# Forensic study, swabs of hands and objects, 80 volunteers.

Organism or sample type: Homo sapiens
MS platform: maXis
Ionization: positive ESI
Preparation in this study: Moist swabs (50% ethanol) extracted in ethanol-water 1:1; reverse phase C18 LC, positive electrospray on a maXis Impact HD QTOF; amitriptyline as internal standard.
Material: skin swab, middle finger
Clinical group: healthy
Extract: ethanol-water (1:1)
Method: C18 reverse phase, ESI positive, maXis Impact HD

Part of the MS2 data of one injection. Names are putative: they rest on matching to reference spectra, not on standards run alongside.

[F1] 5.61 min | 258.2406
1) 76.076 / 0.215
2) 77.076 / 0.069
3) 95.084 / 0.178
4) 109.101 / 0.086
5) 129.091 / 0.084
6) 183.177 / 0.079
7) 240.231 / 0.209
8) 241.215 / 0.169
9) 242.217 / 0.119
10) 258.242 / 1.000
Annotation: C15H32NO2+; most likely C15H31NO2 as [M+H]+. No structure assigned.
Structure candidates for C15H31NO2 [M+H]+, most likely first: NAE 13:0, CCCCCCCCCCCCC(=O)NCCO, p=0.37 | Lauric isopropanolamide, CCCCCCCCCCCC(=O)NCC(C)O, p=0.08 | other, p=0.55
Annotated peaks: 258.242 C15H32NO2+ (precursor) | 241.215 C15H29O2+ loss of NH3 | 240.231 C15H30NO+ loss of H2O | 129.091 C7H13O2+ | 109.101 C8H13+ | 95.084 C7H11+ | 76.076 C3H10NO+

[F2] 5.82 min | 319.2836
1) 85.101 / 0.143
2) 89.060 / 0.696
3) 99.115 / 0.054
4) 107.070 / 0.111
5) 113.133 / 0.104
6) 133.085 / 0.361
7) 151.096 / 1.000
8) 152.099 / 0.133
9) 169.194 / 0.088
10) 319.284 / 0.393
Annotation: Ion formula C18H39O4+; adduct and structure open. Likely class: Organooxygen compounds.
Annotated peaks: 319.284 C18H39O4+ (precursor) | 169.194 C12H25+ | 151.096 C6H15O4+ | 113.133 C8H17+ | 107.070 C4H11O3+ | 85.101 C6H13+

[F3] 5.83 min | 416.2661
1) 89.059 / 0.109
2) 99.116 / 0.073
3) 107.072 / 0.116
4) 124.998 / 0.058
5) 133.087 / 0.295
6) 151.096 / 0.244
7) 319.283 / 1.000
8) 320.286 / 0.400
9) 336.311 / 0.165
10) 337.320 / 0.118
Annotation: Ion formula C18H42NO7S+; adduct and structure open.
Annotated peaks: 319.283 C18H39O4+ loss of H3NO3S | 151.096 C6H15O4+ | 99.116 C7H15+ | 89.059 C4H9O2+

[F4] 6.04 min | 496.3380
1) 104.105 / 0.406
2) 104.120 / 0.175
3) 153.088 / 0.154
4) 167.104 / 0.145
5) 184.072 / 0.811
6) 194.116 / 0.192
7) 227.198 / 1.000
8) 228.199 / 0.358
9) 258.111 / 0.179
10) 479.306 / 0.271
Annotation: [M+H]+ of LPC 16:0, C24H50NO7P (rule-based lipid annotation).
Annotated peaks: 194.116 C11H16NO2+ | 184.072 C5H15NO4P+

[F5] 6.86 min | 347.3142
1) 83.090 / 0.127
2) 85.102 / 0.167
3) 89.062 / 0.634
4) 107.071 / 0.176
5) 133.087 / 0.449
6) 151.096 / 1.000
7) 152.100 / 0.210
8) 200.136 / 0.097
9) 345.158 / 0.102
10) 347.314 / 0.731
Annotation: C20H43O4+; most likely C20H42O4 as [M+H]+. No structure assigned. Likely class: Organooxygen compounds.
Structure candidates for C20H42O4 [M+H]+, most likely first: 2-[2-(2-tetradecoxyethoxy)ethoxy]ethanol, CCCCCCCCCCCCCCOCCOCCOCCO, p=0.38 | 1-[2-[2-(2-hexoxyethoxy)ethoxy]ethoxy]octane, CCCCCCCCOCCOCCOCCOCCCCCC, p=0.05 | 2-[2-(2-tetradecan-5-yloxyethoxy)ethoxy]ethanol, CCCCCCCCCC(CCCC)OCCOCCOCCO, p=0.03 | other, p=0.54
Annotated peaks: 347.314 C20H43O4+ (precursor) | 151.096 C6H15O4+ | 107.071 C4H11O3+ | 85.102 C6H13+

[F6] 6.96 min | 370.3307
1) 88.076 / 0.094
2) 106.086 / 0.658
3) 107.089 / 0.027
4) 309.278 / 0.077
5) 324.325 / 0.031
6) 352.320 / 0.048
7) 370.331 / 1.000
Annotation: C22H43NO3, [M+H]+: FA 18:1 amide of diethanolamine or an isomer (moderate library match). Compound class: N-acyl amide.
Annotated peaks: 370.331 C22H44NO3+ (precursor) | 352.320 C22H42NO2+ loss of H2O | 309.278 C20H37O2+ loss of C2H7NO | 106.086 C4H12NO2+ | 88.076 C4H10NO+

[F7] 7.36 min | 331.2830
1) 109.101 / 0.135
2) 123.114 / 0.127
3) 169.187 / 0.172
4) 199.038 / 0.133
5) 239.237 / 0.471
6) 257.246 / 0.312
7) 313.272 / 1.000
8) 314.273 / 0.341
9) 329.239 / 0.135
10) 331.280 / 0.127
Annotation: Ion formula C19H39O4+; adduct and structure open.
Annotated peaks: 331.280 C19H39O4+ (precursor) | 313.272 C19H37O3+ loss of H2O | 257.246 C16H33O2+ loss of C3H6O2 | 239.237 C16H31O+ loss of C3H8O3 | 109.101 C8H13+

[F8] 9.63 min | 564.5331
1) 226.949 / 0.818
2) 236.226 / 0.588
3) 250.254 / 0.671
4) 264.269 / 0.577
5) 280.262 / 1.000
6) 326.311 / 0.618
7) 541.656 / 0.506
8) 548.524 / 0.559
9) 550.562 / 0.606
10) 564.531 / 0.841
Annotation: ceramide; Cer 36:2;O2; C36H69NO3; [M+H]+. Only the total of carbons and double bonds is known.
Annotated peaks: 564.531 C36H70NO3+ (precursor) | 280.262 C18H34NO+ | 264.269 C18H34N+ | 250.254 C17H32N+
